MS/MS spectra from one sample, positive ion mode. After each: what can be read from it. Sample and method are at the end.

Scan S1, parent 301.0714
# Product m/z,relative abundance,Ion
217.0489,999,C12H9O4+ (C4H4O2 lost)
259.0587,270,C14H11O5+ (C2H2O lost)
301.0688,160,precursor
255.1128,83,
283.0570,58,
189.0542,42,C11H9O3+ (C5H4O3 lost)
225.1009,40,
130.0435,38,
103.0798,38,
56.9447,29,
Identity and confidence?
Composition C16H13O6+; not identified further. It comes off at 1902 s.

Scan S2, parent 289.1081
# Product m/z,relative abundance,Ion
253.0849,999,C16H13O3+ (2 H2O lost)
289.1056,415,precursor
271.0960,261,C16H15O4+ (H2O lost)
225.0907,67,C15H13O2+ (CH2O2 + H2O lost)
201.0898,58,C13H13O2+ (C3H4O3 lost)
213.0842,46,
53.9994,31,
What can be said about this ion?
Ion C16H17O5+, likely [M+H]+ of C16H16O5; structure open. It comes off at 1902 s.

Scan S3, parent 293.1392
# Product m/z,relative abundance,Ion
227.1269,999,C12H19O4+ (C4H2O lost)
209.1165,267,C12H17O3+ (C4H4O2 lost)
251.1269,180,C14H19O4+ (C2H2O lost)
181.0490,130,C9H9O4+ (C7H12O lost)
293.1370,112,precursor
121.1010,100,C9H13+ (C7H8O5 lost)
191.1060,97,C12H15O2+ (C4H6O3 lost)
135.1165,77,C10H15+ (C6H6O5 lost)
233.1163,76,C14H17O3+ (C2H4O2 lost)
163.1112,66,C11H15O+ (C5H6O4 lost)
111.0078,50,C5H3O3+ (C11H18O2 lost)
275.1266,42,C16H19O4+ (H2O lost)
121.0649,36,
157.0494,32,
149.0957,27,
165.1270,24,
205.1216,23,
145.1008,22,
219.0644,22,
Annotation?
Ion C16H21O5+, likely [M+H]+ of C16H20O5; structure open. It comes off at 1902 s.

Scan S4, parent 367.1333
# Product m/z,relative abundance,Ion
168.0473,999,C8H10NOS+ (C9H13NO4 lost)
222.0575,691,C11H12NO2S+ (C6H11NO3 lost)
69.0342,562,C4H5O+
239.0840,400,C11H15N2O2S+ (C6H8O3 lost)
194.0628,356,C10H12NOS+ (C7H11NO4 lost)
136.0754,282,C8H10NO+
152.0523,269,C8H10NS+
204.1012,268,C12H14NO2+ (C5H9NO3S lost)
238.0888,225,C12H16NO2S+ (C5H7NO3 lost)
162.0214,218,C5H8NO3S+
206.1169,185,C12H16NO2+ (C5H7NO3S lost)
236.0732,176,C12H14NO2S+ (C5H9NO3 lost)
130.0495,134,C5H8NO3+
221.0737,132,C11H13N2OS+ (C6H10O4 lost)
118.0320,127,C4H8NOS+
150.0367,122,C8H8NS+
281.0942,115,C13H17N2O3S+ (C4H6O2 lost)
162.0546,82,C9H8NO2+
146.0266,77,C5H8NO2S+
112.0393,77,C5H6NO2+
170.0626,75,C8H12NOS+ (C9H11NO4 lost)
211.0889,72,C10H15N2OS+ (C7H8O4 lost)
76.0221,59,C2H6NS+
220.0796,53,C12H14NOS+ (C5H9NO4 lost)
204.0689,49,C8H14NO3S+ (C9H9NO2 lost)
88.0396,45,C3H6NO2+
144.0473,43,C6H10NOS+
176.0527,40,
What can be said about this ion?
Ion C17H23N2O5S+, likely [M+H]+ of C17H22N2O5S; structure open. Class: Carboxylic acids and derivatives. It comes off at 1903 s.

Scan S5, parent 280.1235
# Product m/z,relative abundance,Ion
196.0645,999,C7H10N5S+ (C5H8O lost)
262.1112,160,C12H16N5S+ (H2O lost)
280.1218,107,precursor
245.0849,45,C12H13N4S+ (H2O + NH3 lost)
208.0647,23,
Best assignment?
Ion C12H18N5OS+, likely [M+H]+ of C12H17N5OS; structure open. It comes off at 1903 s.
Chance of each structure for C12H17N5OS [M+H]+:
CSc1nc(NCC=C(C)CO)c2c(ncn2C)n1 0.19
CSc1nc(NCC=C(C)CO)c2ncn(C)c2n1 (in silico) 0.06
CSc1nc(N(C)CC=C(C)CO)c2[nH]cnc2n1 (in silico) 0.04
other 0.71

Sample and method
Organism or sample type: Streptomyces coelicolor
MS platform: Diones UltiMate 3000
Preparation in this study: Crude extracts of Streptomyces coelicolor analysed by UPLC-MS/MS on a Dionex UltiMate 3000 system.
Dataset: Streptomyces data August 2019
